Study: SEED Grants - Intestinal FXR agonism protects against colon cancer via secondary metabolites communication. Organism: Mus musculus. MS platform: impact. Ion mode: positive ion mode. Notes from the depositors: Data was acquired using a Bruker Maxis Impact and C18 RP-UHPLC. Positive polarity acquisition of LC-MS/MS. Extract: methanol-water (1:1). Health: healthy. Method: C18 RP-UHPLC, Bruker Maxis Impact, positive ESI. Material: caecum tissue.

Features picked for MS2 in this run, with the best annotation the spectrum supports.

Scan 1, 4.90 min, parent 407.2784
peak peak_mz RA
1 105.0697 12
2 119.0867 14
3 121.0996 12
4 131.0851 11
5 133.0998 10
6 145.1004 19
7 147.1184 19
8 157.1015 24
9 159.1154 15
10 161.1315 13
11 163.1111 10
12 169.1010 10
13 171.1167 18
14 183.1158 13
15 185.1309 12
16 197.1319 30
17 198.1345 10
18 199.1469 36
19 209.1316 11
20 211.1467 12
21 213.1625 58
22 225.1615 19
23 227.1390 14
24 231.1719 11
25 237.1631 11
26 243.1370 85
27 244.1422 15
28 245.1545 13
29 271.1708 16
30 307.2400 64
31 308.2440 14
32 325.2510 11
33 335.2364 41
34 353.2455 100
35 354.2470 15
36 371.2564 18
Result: [M+H]+, C24H38O5, CC(CCC(=O)O)C1CCC2C3C(O)CC4CC(O)CCC4(C)C3CC(=O)C12C, 3-alpha-7-beta-12-keto [level 2] Regioisomers cannot be ruled out by MS2.
Annotated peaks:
  105.0697: C8H9+
  131.0851: C10H11+
  145.1004: C11H13+
  157.1015: C12H13+
  161.1315: C12H17+
  163.1111: C11H15O+
  169.1010: C13H13+
  171.1167: C13H15+
  183.1158: C14H15+
  197.1319: C15H17+
  199.1469: C15H19+
  209.1316: C16H17+
  211.1467: C16H19+
  213.1625: C16H21+
  325.2510: C23H33O+ loss of CH6O4
  335.2364: C24H31O+ loss of H8O4
  353.2455: C24H33O2+ loss of 3 H2O
  371.2564: C24H35O3+ loss of 2 H2O

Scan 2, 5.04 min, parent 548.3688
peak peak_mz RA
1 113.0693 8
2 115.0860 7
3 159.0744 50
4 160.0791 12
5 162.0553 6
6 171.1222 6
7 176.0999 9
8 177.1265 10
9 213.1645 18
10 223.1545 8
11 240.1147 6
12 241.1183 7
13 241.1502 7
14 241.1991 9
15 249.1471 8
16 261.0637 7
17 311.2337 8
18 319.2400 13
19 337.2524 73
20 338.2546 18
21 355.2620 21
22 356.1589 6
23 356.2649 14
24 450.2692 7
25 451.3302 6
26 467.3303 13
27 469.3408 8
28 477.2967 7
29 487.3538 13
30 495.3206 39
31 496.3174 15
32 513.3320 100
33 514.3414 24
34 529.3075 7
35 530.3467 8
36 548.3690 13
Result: The ion is C30H50N3O6+.
Annotated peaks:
  115.0860: C5H11N2O+
  162.0553: C9H8NO2+
  177.1265: C12H17O+
  223.1545: C10H23O5+
  241.1183: C11H17N2O4+
  249.1471: C15H21O3+
  311.2337: C17H31N2O3+
  337.2524: C24H33O+
  355.2620: C24H35O2+
  451.3302: C29H43N2O2+ loss of CH7NO4
  469.3408: C29H45N2O3+ loss of CH5NO3
  477.2967: C26H41N2O6+ loss of C4H9N
  487.3538: C29H47N2O4+ loss of CH3NO2
  495.3206: C30H43N2O4+ loss of 2 H2O + NH3
  496.3174: C29H42N3O4+ loss of CH8O2
  513.3320: C30H45N2O5+ loss of H2O + NH3
  514.3414: C30H46N2O5+•
  548.3690: C30H50N3O6+ precursor

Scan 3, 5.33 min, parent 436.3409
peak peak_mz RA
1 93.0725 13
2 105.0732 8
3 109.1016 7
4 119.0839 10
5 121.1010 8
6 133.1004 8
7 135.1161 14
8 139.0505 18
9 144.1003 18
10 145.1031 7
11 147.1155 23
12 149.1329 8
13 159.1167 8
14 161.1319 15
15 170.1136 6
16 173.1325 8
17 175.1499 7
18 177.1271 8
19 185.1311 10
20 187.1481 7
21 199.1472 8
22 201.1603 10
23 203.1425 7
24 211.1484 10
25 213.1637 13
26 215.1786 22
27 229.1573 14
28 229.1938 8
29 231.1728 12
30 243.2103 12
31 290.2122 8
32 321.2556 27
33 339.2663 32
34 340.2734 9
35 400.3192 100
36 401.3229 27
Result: C26H46NO4+; most likely C26H45NO4 as [M+H]+. No structure assigned.
Annotated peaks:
  109.1016: C8H13+
  121.1010: C9H13+
  133.1004: C10H13+
  135.1161: C10H15+
  149.1329: C11H17+
  159.1167: C12H15+
  161.1319: C12H17+
  173.1325: C13H17+
  177.1271: C12H17O+
  187.1481: C14H19+
  199.1472: C15H19+
  203.1425: C14H19O+
  211.1484: C16H19+
  213.1637: C16H21+
  215.1786: C16H23+
  229.1573: C16H21O+
  229.1938: C17H25+
  231.1728: C16H23O+
  243.2103: C18H27+
  290.2122: C18H28NO2+
  321.2556: C24H33+
  339.2663: C24H35O+ loss of C2H11NO3
  400.3192: C26H42NO2+ loss of 2 H2O
Candidates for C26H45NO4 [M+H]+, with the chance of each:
  CC(CCC(=O)OCCN)C1CCC2C3CCC4CC(O)CCC4(C)C3CC(O)C12C (in silico) 21%
  something else 79%

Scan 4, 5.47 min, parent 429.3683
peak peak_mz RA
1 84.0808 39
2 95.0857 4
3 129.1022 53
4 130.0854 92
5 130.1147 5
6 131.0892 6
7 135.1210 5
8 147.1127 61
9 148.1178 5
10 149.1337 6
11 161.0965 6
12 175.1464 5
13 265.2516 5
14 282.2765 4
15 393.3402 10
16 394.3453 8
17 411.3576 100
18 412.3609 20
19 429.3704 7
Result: C24H49N2O4+; most likely C24H48N2O4 as [M+H]+. No structure assigned. Likely class: Carboxylic acids and derivatives.
Annotated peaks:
  84.0808: C5H10N+
  95.0857: C7H11+
  129.1022: C6H13N2O+
  130.0854: C6H12NO2+
  147.1127: C6H15N2O2+
  161.0965: C11H13O+
  265.2516: C18H33O+
  411.3576: C24H47N2O3+ loss of H2O
  429.3704: C24H49N2O4+ precursor
Candidates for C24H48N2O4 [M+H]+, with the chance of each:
  6-amino-2-(12-hydroxyoctadecanoylamino)hexanoic acid, CCCCCCC(O)CCCCCCCCCCC(=O)NC(CCCCN)C(=O)O 18%
  CCCCCCCCCCCCCCCC(O)CC(=O)NC(CCCCN)C(=O)O (in silico) 16%
  something else 66%

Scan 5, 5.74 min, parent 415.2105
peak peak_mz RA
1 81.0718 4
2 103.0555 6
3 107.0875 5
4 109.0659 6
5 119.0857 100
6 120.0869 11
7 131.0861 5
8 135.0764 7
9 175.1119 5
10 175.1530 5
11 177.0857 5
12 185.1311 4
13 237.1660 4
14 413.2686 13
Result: The ion is C24H31O6+.
Annotated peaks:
  119.0857: C9H11+
  131.0861: C10H11+
  175.1119: C12H15O+

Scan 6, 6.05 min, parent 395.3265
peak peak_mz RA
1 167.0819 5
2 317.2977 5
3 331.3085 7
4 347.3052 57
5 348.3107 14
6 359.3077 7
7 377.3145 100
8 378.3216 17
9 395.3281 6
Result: C23H43N2O3+; most likely C23H42N2O3 as [M+H]+. No structure assigned.
Annotated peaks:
  167.0819: C8H11N2O2+
  347.3052: C22H39N2O+ loss of CH4O2
  377.3145: C23H41N2O2+ loss of H2O
  378.3216: C23H42N2O2+•
  395.3281: C23H43N2O3+ precursor

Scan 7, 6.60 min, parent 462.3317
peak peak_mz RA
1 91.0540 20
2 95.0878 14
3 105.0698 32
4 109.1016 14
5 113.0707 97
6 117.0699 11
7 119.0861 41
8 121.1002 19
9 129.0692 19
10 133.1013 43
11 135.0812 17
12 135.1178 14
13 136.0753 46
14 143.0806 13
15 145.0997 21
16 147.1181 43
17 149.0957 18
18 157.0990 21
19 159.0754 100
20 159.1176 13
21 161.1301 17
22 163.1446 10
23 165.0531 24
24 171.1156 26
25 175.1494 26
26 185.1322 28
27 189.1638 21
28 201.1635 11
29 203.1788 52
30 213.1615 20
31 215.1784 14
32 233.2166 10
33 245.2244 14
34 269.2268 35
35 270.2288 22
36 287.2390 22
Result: C26H44N3O4+; most likely C26H43N3O4 as [M+H]+. No structure assigned.
Annotated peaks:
  91.0540: C7H7+
  105.0698: C8H9+
  109.1016: C8H13+
  113.0707: C5H9N2O+
  117.0699: C9H9+
  119.0861: C9H11+
  121.1002: C9H13+
  129.0692: C10H9+
  133.1013: C10H13+
  135.0812: C9H11O+
  136.0753: C8H10NO+
  143.0806: C6H11N2O2+
  149.0957: C10H13O+
  159.0754: C6H11N2O3+
  163.1446: C7H19N2O2+
  165.0531: C7H7N3O2+•
  171.1156: C13H15+
  185.1322: C14H17+
  189.1638: C14H21+
  201.1635: C15H21+
  203.1788: C15H23+
  215.1784: C16H23+
  269.2268: C20H29+

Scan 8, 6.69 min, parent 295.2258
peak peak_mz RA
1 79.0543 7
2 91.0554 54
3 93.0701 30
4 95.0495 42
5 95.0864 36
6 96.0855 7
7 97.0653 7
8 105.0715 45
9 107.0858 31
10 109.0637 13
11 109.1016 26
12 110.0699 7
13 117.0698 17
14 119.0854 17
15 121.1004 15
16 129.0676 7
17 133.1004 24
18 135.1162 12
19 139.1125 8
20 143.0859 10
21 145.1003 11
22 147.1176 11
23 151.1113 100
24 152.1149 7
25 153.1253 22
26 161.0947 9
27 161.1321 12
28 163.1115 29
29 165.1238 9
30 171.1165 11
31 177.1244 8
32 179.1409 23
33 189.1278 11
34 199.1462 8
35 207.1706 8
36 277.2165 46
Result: C18H31O3+; most likely C18H30O3 as [M+H]+. No structure assigned.
Annotated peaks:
  79.0543: C6H7+
  93.0701: C7H9+
  95.0495: C6H7O+
  97.0653: C6H9O+
  107.0858: C8H11+
  109.0637: C7H9O+
  109.1016: C8H13+
  117.0698: C9H9+
  119.0854: C9H11+
  121.1004: C9H13+
  133.1004: C10H13+
  135.1162: C10H15+
  143.0859: C11H11+
  145.1003: C11H13+
  151.1113: C10H15O+
  161.1321: C12H17+
  163.1115: C11H15O+
  277.2165: C18H29O2+ loss of H2O

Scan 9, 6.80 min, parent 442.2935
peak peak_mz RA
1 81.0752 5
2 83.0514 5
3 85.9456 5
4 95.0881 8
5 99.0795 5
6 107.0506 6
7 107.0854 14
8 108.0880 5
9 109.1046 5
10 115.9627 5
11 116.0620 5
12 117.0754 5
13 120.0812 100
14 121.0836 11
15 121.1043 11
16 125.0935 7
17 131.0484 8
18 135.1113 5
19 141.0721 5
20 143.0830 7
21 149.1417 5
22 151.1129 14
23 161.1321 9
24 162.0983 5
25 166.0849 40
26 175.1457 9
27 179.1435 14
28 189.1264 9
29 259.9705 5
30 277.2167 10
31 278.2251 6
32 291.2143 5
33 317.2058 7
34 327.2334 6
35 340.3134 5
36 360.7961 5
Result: The ion is C27H40NO4+.
Annotated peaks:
  99.0795: C6H11O+
  107.0854: C8H11+
  120.0812: C8H10N+
  131.0484: C9H7O+
  161.1321: C12H17+
  179.1435: C12H19O+
  189.1264: C13H17O+
  277.2167: C18H29O2+

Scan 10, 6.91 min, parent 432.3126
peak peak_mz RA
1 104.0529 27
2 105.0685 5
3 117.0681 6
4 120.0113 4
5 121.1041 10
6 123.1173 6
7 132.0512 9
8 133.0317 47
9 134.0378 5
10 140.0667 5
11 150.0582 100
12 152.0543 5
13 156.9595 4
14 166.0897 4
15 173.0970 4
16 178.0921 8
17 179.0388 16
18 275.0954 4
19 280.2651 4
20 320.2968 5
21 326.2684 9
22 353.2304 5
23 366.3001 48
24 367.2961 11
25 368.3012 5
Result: C23H46NO4S+; most likely C23H45NO4S as [M+H]+. No structure assigned. Likely class: Carboxylic acids and derivatives.
Annotated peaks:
  104.0529: C4H10NS+
  120.0113: C3H6NO2S+
  123.1173: C9H15+
  133.0317: C5H9O2S+
  150.0582: C5H12NO2S+
  166.0897: C6H16NO2S+
  326.2684: C19H36NO3+
  366.3001: C22H40NO3+ loss of CH6OS
Candidates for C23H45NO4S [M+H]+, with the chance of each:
  CCCCCCC(O)CCCCCCCCCCC(=O)NC(CCSC)C(=O)O (in silico) 17%
  something else 83%

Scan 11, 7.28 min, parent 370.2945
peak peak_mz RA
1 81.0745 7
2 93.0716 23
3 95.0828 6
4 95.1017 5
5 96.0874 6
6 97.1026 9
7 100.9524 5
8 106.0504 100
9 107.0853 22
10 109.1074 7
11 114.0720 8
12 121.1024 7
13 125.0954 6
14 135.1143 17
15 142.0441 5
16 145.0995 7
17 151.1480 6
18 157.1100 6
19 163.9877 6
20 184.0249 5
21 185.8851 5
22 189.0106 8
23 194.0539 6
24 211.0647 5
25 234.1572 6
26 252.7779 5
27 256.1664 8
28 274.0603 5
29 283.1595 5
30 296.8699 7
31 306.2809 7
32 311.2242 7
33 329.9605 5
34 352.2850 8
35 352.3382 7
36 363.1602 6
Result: The ion is C21H40NO4+.
Annotated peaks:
  106.0504: C3H8NO3+
  107.0853: C8H11+
  125.0954: C8H13O+
  151.1480: C11H19+
  352.2850: C21H38NO3+ loss of H2O

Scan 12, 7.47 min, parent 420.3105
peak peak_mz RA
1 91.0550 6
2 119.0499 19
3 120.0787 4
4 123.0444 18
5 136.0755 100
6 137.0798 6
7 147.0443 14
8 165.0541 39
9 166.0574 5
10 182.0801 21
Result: Neutral formula C25H41NO4 ([M+H]+); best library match Tyr-C16:0, SMILES C(=O)(CCCCCCCCCCCCCCC)NC(Cc1ccc(O)cc1)C(=O)O. Chain, branch and double-bond positions are not determined.
Annotated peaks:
  91.0550: C7H7+
  119.0499: C8H7O+
  123.0444: C7H7O2+
  136.0755: C8H10NO+
  147.0443: C9H7O2+
  165.0541: C9H9O3+
  182.0801: C9H12NO3+

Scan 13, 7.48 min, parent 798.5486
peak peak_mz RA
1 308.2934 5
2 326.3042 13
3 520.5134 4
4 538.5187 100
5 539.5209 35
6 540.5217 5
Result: C40H81NO12P+; most likely C40H80NO12P as [M+H]+. No structure assigned.
Annotated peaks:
  308.2934: C20H38NO+
  326.3042: C20H40NO2+
  538.5187: C34H68NO3+

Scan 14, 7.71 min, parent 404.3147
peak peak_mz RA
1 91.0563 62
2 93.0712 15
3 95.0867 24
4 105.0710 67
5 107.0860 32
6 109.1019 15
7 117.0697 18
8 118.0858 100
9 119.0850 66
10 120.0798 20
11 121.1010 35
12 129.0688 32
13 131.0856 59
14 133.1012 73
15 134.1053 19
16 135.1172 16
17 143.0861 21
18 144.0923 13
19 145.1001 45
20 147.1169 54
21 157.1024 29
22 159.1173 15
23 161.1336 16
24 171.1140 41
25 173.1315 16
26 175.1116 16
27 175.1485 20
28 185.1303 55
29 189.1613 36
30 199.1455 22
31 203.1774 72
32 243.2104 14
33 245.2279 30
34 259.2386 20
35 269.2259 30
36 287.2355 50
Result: C25H42NO3+; most likely C25H41NO3 as [M+H]+. No structure assigned.
Annotated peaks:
  107.0860: C8H11+
  109.1019: C8H13+
  117.0697: C9H9+
  118.0858: C5H12NO2+
  119.0850: C9H11+
  120.0798: C8H10N+
  121.1010: C9H13+
  129.0688: C10H9+
  131.0856: C10H11+
  133.1012: C10H13+
  135.1172: C10H15+
  143.0861: C11H11+
  144.0923: C11H12+•
  145.1001: C11H13+
  147.1169: C11H15+
  159.1173: C12H15+
  173.1315: C13H17+
  175.1116: C12H15O+
  175.1485: C13H19+
  243.2104: C18H27+
  269.2259: C20H29+
  287.2355: C20H31O+

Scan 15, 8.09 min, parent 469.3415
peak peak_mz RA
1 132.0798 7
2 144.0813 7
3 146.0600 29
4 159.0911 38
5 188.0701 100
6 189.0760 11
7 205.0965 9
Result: The ion is C29H45N2O3+. Likely class: Carboxylic acids and derivatives.
Annotated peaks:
  132.0798: C9H10N+
  144.0813: C10H10N+
  146.0600: C9H8NO+
  159.0911: C10H11N2+
  188.0701: C11H10NO2+
  205.0965: C11H13N2O2+

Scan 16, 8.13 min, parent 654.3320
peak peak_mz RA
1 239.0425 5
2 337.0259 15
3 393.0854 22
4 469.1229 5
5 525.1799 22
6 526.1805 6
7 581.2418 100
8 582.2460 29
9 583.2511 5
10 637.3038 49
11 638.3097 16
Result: Formula C35H40FN9O3 ([M+H]+), rings plus double bonds: 20. No structure assigned.
Annotated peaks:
  525.1799: C27H22FN8O3+
  581.2418: C31H30FN8O3+ loss of C4H11N
  637.3038: C35H38FN8O3+ loss of NH3

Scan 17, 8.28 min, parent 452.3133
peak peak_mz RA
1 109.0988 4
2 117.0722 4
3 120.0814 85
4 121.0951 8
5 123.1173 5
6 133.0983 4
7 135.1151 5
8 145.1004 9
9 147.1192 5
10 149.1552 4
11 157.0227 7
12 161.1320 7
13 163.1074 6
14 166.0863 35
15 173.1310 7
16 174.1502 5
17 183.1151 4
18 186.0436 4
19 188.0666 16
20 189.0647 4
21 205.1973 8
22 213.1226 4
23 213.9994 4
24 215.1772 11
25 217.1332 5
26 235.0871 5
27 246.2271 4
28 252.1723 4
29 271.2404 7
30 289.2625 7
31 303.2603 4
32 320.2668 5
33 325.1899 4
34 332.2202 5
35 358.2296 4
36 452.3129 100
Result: The ion is C27H43NNaO3+. Another ion of the same compound would help confirm this.
Annotated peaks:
  120.0814: C8H10N+
  123.1173: C9H15+
  145.1004: C11H13+
  161.1320: C12H17+
  166.0863: C9H12NO2+
  252.1723: C16H23NNa+
  452.3129: C27H43NNaO3+ precursor

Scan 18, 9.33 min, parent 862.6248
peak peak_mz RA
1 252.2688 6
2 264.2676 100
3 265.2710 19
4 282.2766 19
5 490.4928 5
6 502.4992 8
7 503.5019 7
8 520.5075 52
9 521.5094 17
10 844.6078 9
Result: C46H87NO13, seen as [M+H]+: Hex2Cer 18:1;O2/16:0.
Annotated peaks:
  252.2688: C17H34N+
  264.2676: C18H34N+
  502.4992: C34H64NO+
  520.5075: C34H66NO2+
